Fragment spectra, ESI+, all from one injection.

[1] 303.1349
- [76.0395, 3]
- [84.0447, 12] "C4H6NO+"
- [84.0809, 2]
- [85.0477, 5]
- [86.0966, 5] "C5H12N+"
- [98.0965, 3]
- [112.1122, 6] "C7H14N+"
- [116.0709, 2]
- [130.0651, 3]
- [131.0693, 4]
- [143.0816, 4]
- [144.1021, 46] "C7H14NO2+"
- [158.1178, 9]
- [171.0765, 5] "C7H11N2O3+"
- [172.0801, 4]
- [195.0920, 68] "C13H11N2+"
- [207.0924, 11] "C14H11N2+ (C2H8O4 lost)"
- [224.0943, 3]
- [225.1024, 4]
- [249.1033, 2]
- [257.1863, 11]
- [267.1133, 3]
- [285.1237, 100] "C16H17N2O3+ (H2O lost)"
- [303.1345, 58] "C16H19N2O4+ precursor"
Likely formula C16H18N2O4 ([M+H]+, ion C16H19N2O4+). Confidence 0.91. Elutes at 1.8 min.
Chance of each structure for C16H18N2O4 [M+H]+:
  Aspergillspin B, OCC(O)C(O)CC(O)c1nccc2c1[nH]c1ccccc12 (0.53)
  other (0.47)

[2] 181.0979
- [93.0700, 2]
- [95.0492, 2] "C6H7O+ (C3H6N2O lost)"
- [99.0442, 1]
- [107.0856, 2] "C8H11+ (CH2N2O2 lost)"
- [109.0762, 2] "C6H9N2+ (C3H4O2 lost)"
- [111.9684, 4]
- [117.0699, 1]
- [122.0835, 2]
- [125.0605, 2] "C7H9O2+ (C2H4N2 lost)"
- [125.0703, 2] "C6H9N2O+ (C3H4O lost)"
- [129.9792, 1]
- [135.0808, 8]
- [135.0916, 39] "C8H11N2+ (CH2O2 lost)"
- [136.0997, 3]
- [137.1078, 1]
- [140.0686, 2]
- [144.0916, 1]
- [151.1232, 2]
- [157.9741, 1]
- [163.0869, 30] "C9H11N2O+ (H2O lost)"
- [163.1233, 2]
- [181.0975, 100] "C9H13N2O2+ precursor"
The ion is C9H13N2O2+. Confidence 0.99. Elutes at 1.8 min.

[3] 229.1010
- [125.0711, 7] "C6H9N2O+"
- [172.0066, 21]
- [181.0974, 100] "C9H13N2O2+ (CH4S lost)"
- [183.0226, 15]
- [186.0585, 3]
- [212.0379, 15]
- [229.0994, 3] "C10H17N2O2S+ precursor"
Likely formula C10H16N2O2S ([M+H]+, ion C10H17N2O2S+). Confidence 0.97. Elutes at 1.8 min.
Chance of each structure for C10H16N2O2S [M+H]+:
  cyclo(methionylpropyl), CSCCC1NC(=O)C2CCCN2C1=O (0.34)
  other (0.66)

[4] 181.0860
- [79.0546, 8] "C6H7+"
- [83.0494, 4] "C5H7O+ (C5H6O2 lost)"
- [91.0544, 6] "C7H7+ (C3H6O3 lost)"
- [93.0701, 15] "C7H9+ (C3H4O3 lost)"
- [95.0493, 20] "C6H7O+ (C4H6O2 lost)"
- [97.0649, 6] "C6H9O+ (C4H4O2 lost)"
- [99.0442, 5] "C5H7O2+ (C5H6O lost)"
- [105.0701, 3]
- [107.0494, 5] "C7H7O+ (C3H6O2 lost)"
- [107.0857, 32] "C8H11+ (C2H2O3 lost)"
- [108.0572, 2]
- [109.0650, 2]
- [111.0806, 2]
- [111.9684, 5]
- [115.0545, 2]
- [117.0700, 7] "C9H9+ (CH2O2 + H2O lost)"
- [121.0649, 4] "C8H9O+ (C2H4O2 lost)"
- [123.0437, 2]
- [125.0599, 33] "C7H9O2+ (C3H4O lost)"
- [135.0806, 100] "C9H11O+ (CH2O2 lost)"
- [135.0918, 38]
- [136.0999, 2]
- [137.0964, 4]
- [139.0755, 4] "C8H11O2+ (C2H2O lost)"
- [140.0683, 4]
- [144.0916, 2]
- [163.0753, 8] "C10H11O2+ (H2O lost)"
- [163.0870, 27]
- [181.0856, 38] "C10H13O3+ precursor"
The ion is C10H13O3+. Confidence 1.00. Elutes at 1.8 min.

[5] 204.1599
- [81.0703, 6] "C6H9+"
- [84.0446, 2]
- [84.0810, 2]
- [90.0915, 96] "C4H12NO+"
- [98.0602, 24] "C5H8NO+"
- [106.0500, 9] "C3H8NO3+ (C7H14 lost)"
- [114.0917, 3]
- [116.0708, 4]
- [116.1073, 2]
- [126.0915, 10] "C7H12NO+ (C3H10O2 lost)"
- [132.1021, 3]
- [139.9824, 5]
- [144.1023, 5] "C7H14NO2+ (C3H8O lost)"
- [168.1384, 8] "C10H18NO+ (2 H2O lost)"
- [169.0862, 2]
- [186.1491, 100] "C10H20NO2+ (H2O lost)"
- [204.1598, 92] "C10H22NO3+ precursor"
Likely formula C10H21NO3 ([M+H]+, ion C10H22NO3+). Confidence 0.99. Elutes at 1.9 min.
Chance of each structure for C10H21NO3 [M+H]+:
  6-hydroxy-N-(4-hydroxybutyl)hexanamide, O=C(CCCCCO)NCCCCO (0.06)
  CCCC(O)CC(=O)NCCCCO (in silico) (0.05)
  other (0.89)

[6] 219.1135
- [120.0810, 100] "C8H10N+ (C4H5NO2 lost)"
- [128.0582, 3]
- [146.0966, 11] "C10H12N+ (C2H3NO2 lost)"
- [174.0916, 7] "C11H12NO+ (CH3NO lost)"
- [191.1181, 13] "C11H15N2O+ (CO lost)"
- [219.1134, 22] "C12H15N2O2+ precursor"
The ion is C12H15N2O2+. Confidence 1.00. Elutes at 1.9 min.
Chance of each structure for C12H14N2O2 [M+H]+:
  Cyclo(L-Phe-Ala), CC1NC(=O)C(Cc2ccccc2)NC1=O (0.46)
  other (0.54)

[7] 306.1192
- [84.0446, 4] "C4H6NO+"
- [84.0810, 8] "C5H10N+"
- [86.0967, 100] "C5H12N+"
- [91.9032, 3]
- [93.0704, 3]
- [112.0761, 6] "C6H10NO+"
- [112.0872, 3]
- [113.0795, 3]
- [116.0706, 2]
- [120.0816, 5] "C8H10N+"
- [121.0649, 6] "C8H9O+"
- [128.0344, 29] "C5H6NO3+"
- [129.0184, 18] "C5H5O4+"
- [129.1019, 3]
- [129.1110, 3]
- [132.1022, 34] "C6H14NO2+"
- [138.0917, 3]
- [139.0029, 7]
- [146.0448, 4]
- [156.0295, 3]
- [157.0133, 9] "C6H5O5+"
- [163.1232, 4]
- [174.0398, 4] "C6H8NO5+"
- [188.0713, 14] "C11H10NO2+"
- [196.0969, 38] "C10H14NO3+"
- [205.0973, 5]
- [207.1134, 2]
- [214.1081, 6] "C10H16NO4+ (C2H4O4 lost)"
- [224.0920, 22] "C11H14NO4+ (CH6O4 lost)"
- [242.1027, 29] "C11H16NO5+ (CH2O2 + H2O lost)"
- [245.0924, 2]
- [252.1595, 4]
- [260.1135, 25] "C11H18NO6+ (CH2O2 lost)"
- [270.1699, 8]
- [288.1805, 6]
- [289.1376, 3]
Likely formula C12H19NO8 ([M+H]+, ion C12H20NO8+). Class: Carboxylic acids and derivatives. Confidence 0.97. Elutes at 1.9 min.
Chance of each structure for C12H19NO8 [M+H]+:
  CCC(C)C(NC(=O)CC(O)(CC(=O)O)C(=O)O)C(=O)O (in silico) (0.09)
  CCC(C)C(NC(=O)C(O)(CC(=O)O)CC(=O)O)C(=O)O (in silico) (0.06)
  other (0.85)

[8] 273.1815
- [84.0811, 34] "C5H10N+"
- [86.0966, 7] "C5H12N+"
- [114.1280, 2]
- [126.0916, 100] "C7H12NO+"
- [143.1180, 6] "C7H15N2O+"
- [160.0431, 6]
- [189.1237, 27] "C8H17N2O3+ (C5H8O lost)"
- [255.1714, 7] "C13H23N2O3+ (H2O lost)"
- [273.1833, 7] "C13H25N2O4+ precursor"
Likely formula C13H24N2O4 ([M+H]+, ion C13H25N2O4+). Class: Carboxylic acids and derivatives. Confidence 0.98. Elutes at 1.9 min.
Chance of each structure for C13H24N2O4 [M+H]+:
  CCCCC(=O)NC(CCCCNC(C)=O)C(=O)O (in silico) (0.15)
  2-acetamido-6-(pentanoylamino)hexanoic acid, CCCCC(=O)NCCCCC(NC(C)=O)C(=O)O (0.10)
  CC(=O)NCCCCC(NC(=O)CC(C)C)C(=O)O (in silico) (0.03)
  other (0.72)

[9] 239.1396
- [82.0653, 2]
- [84.0810, 5]
- [118.0655, 3] "C8H8N+"
- [119.0607, 6]
- [119.0688, 8]
- [130.0864, 4]
- [133.0764, 3]
- [134.0967, 32] "C9H12N+"
- [139.1233, 3]
- [145.0845, 3]
- [148.1121, 6]
- [158.0969, 2] "C11H12N+ (CH7NO3 lost)"
- [175.1233, 46] "C11H15N2+ (CH2O2 + H2O lost)"
- [176.1078, 3]
- [179.0897, 3]
- [189.0740, 6]
- [193.1337, 5] "C11H17N2O+ (CH2O2 lost)"
- [197.1287, 15]
- [211.1443, 7]
- [221.1290, 100] "C12H17N2O2+ (H2O lost)"
- [239.1396, 28] "C12H19N2O3+ precursor"
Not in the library, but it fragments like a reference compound (CC(NCC(O)c1ccccc1)C(=O)O) offset by +29.0265 = +CH3N. Likely C12H18N2O3, observed as [M+H]+. The formula is firmer than the structure. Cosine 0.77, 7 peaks. Elutes at 2.0 min.

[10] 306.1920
- [79.0546, 12] "C6H7+"
- [84.0811, 3]
- [86.0966, 17] "C5H12N+"
- [89.1076, 5]
- [93.0700, 15] "C7H9+"
- [95.0858, 4] "C7H11+"
- [97.0649, 11] "C6H9O+"
- [112.0872, 3]
- [114.0917, 11] "C6H12NO+"
- [121.0650, 76] "C8H9O+"
- [126.0918, 4]
- [128.0338, 4]
- [132.1021, 17] "C6H14NO2+"
- [138.0915, 43] "C8H12NO+"
- [139.0758, 6] "C8H11O2+"
- [144.1021, 5] "C7H14NO2+"
- [156.1021, 19] "C8H14NO2+"
- [164.0710, 4]
- [174.1130, 14] "C8H16NO3+"
- [188.0708, 8]
- [196.0971, 4]
- [200.1649, 4]
- [205.0990, 2]
- [226.1806, 5] "C13H24NO2+ (CH4O4 lost)"
- [228.1600, 14] "C12H22NO3+ (C2H6O3 lost)"
- [229.1554, 2]
- [234.1496, 17] "C14H20NO2+ (H8O4 lost)"
- [242.1026, 4]
- [246.1082, 2]
- [252.1597, 61] "C14H22NO3+ (3 H2O lost)"
- [270.1704, 100] "C14H24NO4+ (2 H2O lost)"
- [288.1809, 62] "C14H26NO5+ (H2O lost)"
Likely formula C14H27NO6 ([M+H]+, ion C14H28NO6+). Confidence 0.81. Elutes at 2.0 min.

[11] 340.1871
- [84.0446, 19] "C4H6NO+"
- [84.0809, 4] "C5H10N+"
- [86.0966, 82] "C5H12N+"
- [120.0807, 8] "C8H10N+"
- [132.1022, 64] "C6H14NO2+"
- [166.0866, 7] "C9H12NO2+"
- [167.1546, 3]
- [181.0974, 100] "C9H13N2O2+"
- [209.0924, 61] "C10H13N2O3+"
- [223.1450, 2]
- [229.1554, 9] "C11H21N2O3+"
- [294.1820, 3]
- [298.0139, 2]
- [322.1770, 4]
- [340.1909, 12] "C16H26N3O5+ precursor"
Likely formula C16H25N3O5 ([M+H]+, ion C16H26N3O5+). Confidence 0.74. Elutes at 2.0 min.
Chance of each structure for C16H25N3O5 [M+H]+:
  CC(C)CC(NC(=O)C1CCCN1C(=O)C1CCC(=O)N1)C(=O)O (in silico) (0.08)
  CCC(C)C(NC(=O)C1CCCN1C(=O)C1CCC(=O)N1)C(=O)O (in silico) (0.06)
  other (0.86)

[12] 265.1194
- [84.0811, 10] "C5H10N+"
- [86.0967, 2]
- [100.0394, 4]
- [120.0448, 3]
- [120.0810, 100] "C8H10N+"
- [148.0395, 13] "C8H6NO2+"
- [149.0712, 2]
- [149.1077, 2]
- [162.0916, 21] "C10H12NO+"
- [166.0866, 27] "C9H12NO2+ (C4H5NO2 lost)"
- [177.1025, 4]
- [190.0866, 3]
- [191.1180, 19] "C11H15N2O+ (C2H2O3 lost)"
- [195.1128, 5] "C10H15N2O2+ (C3H2O2 lost)"
- [202.0863, 4]
- [219.1133, 47] "C12H15N2O2+ (CH2O2 lost)"
- [237.1236, 6] "C12H17N2O3+ (CO lost)"
- [265.1209, 4] "C13H17N2O4+ precursor"
Likely formula C13H16N2O4 ([M+H]+, ion C13H17N2O4+). Confidence 0.98. Elutes at 2.0 min.
Chance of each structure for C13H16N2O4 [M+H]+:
  2-[(2-acetamidoacetyl)amino]-3-phenylpropanoic acid, CC(=O)NCC(=O)NC(Cc1ccccc1)C(=O)O (0.18)
  other (0.82)

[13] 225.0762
- [149.0598, 100] "C9H9O2+ (C2H4O3 lost)"
- [181.0860, 77] "C10H13O3+ (CO2 lost)"
- [193.0496, 7] "C10H9O4+ (CH4O lost)"
- [207.0654, 37] "C11H11O4+ (H2O lost)"
Likely formula C11H12O5 ([M+H]+, ion C11H13O5+). Confidence 0.99. Elutes at 2.0 min.

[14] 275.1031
- [84.0811, 2]
- [86.0967, 2]
- [118.0653, 5] "C8H8N+"
- [120.0809, 3]
- [130.0652, 13] "C9H8N+"
- [156.0811, 11] "C11H10N+"
- [159.0920, 79] "C10H11N2+"
- [168.0806, 6] "C12H10N+"
- [184.0760, 43] "C12H10NO+ (C2H5NO3 lost)"
- [185.1073, 3]
- [188.0712, 7] "C11H10NO2+ (C3H5NO2 lost)"
- [198.0554, 2]
- [202.0865, 100] "C12H12NO2+ (C2H3NO2 lost)"
- [212.0705, 3]
- [229.0984, 3]
- [231.1135, 3]
- [240.0662, 8] "C14H10NO3+ (H2O + NH3 lost)"
- [258.0768, 10] "C14H12NO4+ (NH3 lost)"
- [275.1031, 9] "C14H15N2O4+ precursor"
Ion C14H15N2O4+; neutral C14H14N2O4, RDBE 9; structure open. Elutes at 2.1 min.

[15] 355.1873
- [81.0339, 4] "C5H5O+"
- [84.0810, 8] "C5H10N+"
- [86.0968, 19] "C5H12N+"
- [97.0285, 8] "C5H5O2+"
- [98.0602, 19] "C5H8NO+"
- [110.0715, 3]
- [116.0713, 3]
- [120.0806, 7] "C8H10N+"
- [138.0554, 5] "C7H8NO2+"
- [139.0870, 14] "C7H11N2O+"
- [160.8573, 3]
- [162.0579, 4]
- [166.0861, 5] "C9H12NO2+"
- [166.1228, 9] "C10H16NO+"
- [167.0812, 13] "C8H11N2O2+"
- [174.0658, 3]
- [190.0522, 13]
- [194.1179, 45] "C11H16NO2+"
- [211.1445, 98] "C11H19N2O2+"
- [212.1283, 51] "C11H18NO3+"
- [221.1290, 10] "C12H17N2O2+"
- [221.8492, 3]
- [223.1445, 12] "C12H19N2O2+"
- [235.1078, 10] "C12H15N2O3+"
- [253.1207, 3]
- [307.1674, 4]
- [309.1816, 70] "C16H25N2O4+ (CH2O2 lost)"
- [319.1660, 71] "C17H23N2O4+ (2 H2O lost)"
- [337.1761, 20] "C17H25N2O5+ (H2O lost)"
- [355.1869, 100] "C17H27N2O6+ precursor"
Likely formula C17H26N2O6 ([M+H]+, ion C17H27N2O6+). Confidence 0.83. Elutes at 2.1 min.
Chance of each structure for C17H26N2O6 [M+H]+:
  CC(C)CC1C(=O)N2CCCC2C2(O)OC(C(=O)O)(C(C)C)C(=O)N12 (0.27)
  other (0.73)

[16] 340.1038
- [84.0445, 7] "C4H6NO+"
- [84.0809, 9] "C5H10N+"
- [86.0966, 63] "C5H12N+"
- [98.0966, 5] "C6H12N+"
- [100.1121, 5]
- [120.0809, 100] "C8H10N+"
- [129.0181, 7] "C5H5O4+"
- [132.1020, 44]
- [138.0187, 6] "C6H4NO3+"
- [153.1391, 4]
- [156.0292, 19] "C6H6NO4+"
- [166.0859, 10] "C9H12NO2+"
- [167.1544, 29]
- [181.0973, 56]
- [184.0755, 6] "C12H10NO+"
- [193.0155, 6]
- [195.1494, 15]
- [196.0758, 14] "C13H10NO+"
- [209.0922, 40]
- [209.1285, 4]
- [212.0708, 12] "C13H10NO2+"
- [213.1964, 6]
- [214.0872, 6] "C13H12NO2+"
- [216.0661, 6] "C12H10NO3+"
- [223.1443, 19]
- [230.0817, 37] "C13H12NO3+"
- [240.0657, 48] "C14H10NO3+"
- [243.1705, 7]
- [248.0916, 18] "C13H14NO4+ (C2H4O4 lost)"
- [258.0764, 38] "C14H12NO4+ (CH6O4 lost)"
- [268.0605, 14] "C15H10NO4+ (H8O4 lost)"
- [276.0878, 35] "C14H14NO5+ (CH2O2 + H2O lost)"
- [286.0708, 9] "C15H12NO5+ (3 H2O lost)"
- [294.0983, 24] "C14H16NO6+ (CH2O2 lost)"
- [304.0817, 4] "C15H14NO6+ (2 H2O lost)"
- [322.2489, 14]
Likely formula C15H17NO8 ([M+H]+, ion C15H18NO8+). Confidence 1.00. Elutes at 2.1 min.
Chance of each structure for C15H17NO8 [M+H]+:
  O=C(O)CC(O)(CC(=O)O)C(=O)NC(Cc1ccccc1)C(=O)O (0.20)
  O=C(O)CC(O)(CC(=O)NC(Cc1ccccc1)C(=O)O)C(=O)O (0.17)
  other (0.63)

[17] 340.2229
- [84.0446, 6] "C4H6NO+"
- [84.0810, 34] "C5H10N+"
- [86.0966, 53] "C5H12N+"
- [98.0965, 22] "C6H12N+"
- [120.0809, 95] "C8H10N+"
- [129.0184, 10] "C5H5O4+"
- [130.0866, 6] "C6H12NO2+"
- [132.1021, 22] "C6H14NO2+"
- [139.0028, 3]
- [141.1021, 9] "C7H13N2O+"
- [148.0760, 2]
- [153.1386, 7] "C9H17N2+"
- [156.0298, 4]
- [166.0863, 19] "C9H12NO2+"
- [167.1545, 100] "C10H19N2+"
- [181.0972, 28] "C9H13N2O2+"
- [181.1339, 6] "C10H17N2O+"
- [187.1078, 13] "C8H15N2O3+"
- [195.1493, 59] "C11H19N2O+"
- [196.0756, 3]
- [209.0924, 21] "C10H13N2O3+"
- [209.1281, 9] "C11H17N2O2+"
- [223.0542, 5]
- [223.1443, 72] "C12H19N2O2+"
- [229.1540, 3]
- [230.0815, 34]
- [235.0969, 4]
- [240.0660, 9]
- [241.1546, 3]
- [243.1706, 29] "C12H23N2O3+ (C5H7NO lost)"
- [248.0925, 4]
- [258.0761, 17]
- [276.0868, 16]
- [294.0971, 12]
- [317.1307, 4]
- [340.2233, 48] "C17H30N3O4+ precursor"
Likely formula C17H29N3O4 ([M+H]+, ion C17H30N3O4+). Confidence 0.82. Elutes at 2.2 min.

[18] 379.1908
- [78.0374, 3]
- [83.0493, 17] "C5H7O+"
- [84.0813, 3]
- [86.0966, 3]
- [91.9044, 2]
- [99.0550, 2]
- [102.0372, 12] "C4H8NS+"
- [112.0759, 6] "C6H10NO+"
- [114.0374, 5] "C5H8NS+"
- [115.0506, 3]
- [120.0477, 2]
- [120.0806, 3]
- [131.0638, 8] "C5H11N2S+"
- [132.0482, 8] "C5H10NOS+"
- [136.0762, 2]
- [141.0659, 4] "C6H9N2O2+"
- [142.0867, 3]
- [147.0589, 3]
- [149.0745, 52] "C5H13N2OS+"
- [154.0863, 60] "C8H12NO2+"
- [158.0273, 4]
- [159.0591, 4]
- [175.0538, 23]
- [184.0963, 4] "C9H14NO3+"
- [231.1164, 51] "C10H19N2O2S+"
- [243.1163, 2]
- [249.1270, 100] "C10H21N2O3S+"
- [261.1273, 10] "C11H21N2O3S+"
- [303.1380, 3]
- [343.1691, 6] "C16H27N2O4S+ (2 H2O lost)"
- [361.1793, 54] "C16H29N2O5S+ (H2O lost)"
- [379.1952, 3]
Likely formula C16H30N2O6S ([M+H]+, ion C16H31N2O6S+). Confidence 0.99. Elutes at 2.2 min.

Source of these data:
Organism or sample type: Bacillus subtilis
Acquired on: Q Exactive
Preparation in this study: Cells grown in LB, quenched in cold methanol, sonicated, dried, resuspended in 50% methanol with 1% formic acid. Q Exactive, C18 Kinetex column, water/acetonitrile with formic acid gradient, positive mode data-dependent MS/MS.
Project: Bacillus-Fungus interaction IV
